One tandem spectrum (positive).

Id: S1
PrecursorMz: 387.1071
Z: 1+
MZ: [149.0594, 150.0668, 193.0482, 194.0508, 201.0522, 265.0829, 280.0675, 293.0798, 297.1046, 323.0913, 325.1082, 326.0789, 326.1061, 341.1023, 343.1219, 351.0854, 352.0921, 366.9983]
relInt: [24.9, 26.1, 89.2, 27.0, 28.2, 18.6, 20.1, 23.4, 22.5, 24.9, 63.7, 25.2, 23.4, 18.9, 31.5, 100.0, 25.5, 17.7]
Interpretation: Composition C20H19O8+; not identified further. (p = 0.99). Retention 209 s.
Candidates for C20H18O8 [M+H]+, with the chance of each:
  DCA-CC, COc1cc(C2Oc3c(OC)cc(C=CC(=O)O)cc3C2C(=O)O)ccc1O (21%)
  8,5'-Diferulic acid, COc1cc(C=C(C(=O)O)c2cc(C=CC(=O)O)cc(OC)c2O)ccc1O (15%)
  COc1cc(C=C2C(=O)OC(c3ccc(O)c(OC)c3)C2C(=O)O)ccc1O (9%)
  not listed (55%)
Peaks:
  149.0594: C9H9O2+
  193.0482: C10H9O4+
  293.0798: C18H13O4+ loss of C2H6O4
  323.0913: C19H15O5+ loss of CH2O2 + H2O
  325.1082: C19H17O5+ loss of CH2O3
  341.1023: C19H17O6+ loss of CH2O2
  351.0854: C20H15O6+ loss of 2 H2O

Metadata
Sample origin: Homo sapiens
MS platform: impact
Study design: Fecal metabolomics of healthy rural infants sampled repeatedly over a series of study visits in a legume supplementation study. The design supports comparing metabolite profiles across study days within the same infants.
Clinical group: healthy
Material: feces
Time: day 12
Method: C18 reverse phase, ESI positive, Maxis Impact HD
Extract: ethanol-water (9:1)
Project: Malawi Legume Study
MassIVE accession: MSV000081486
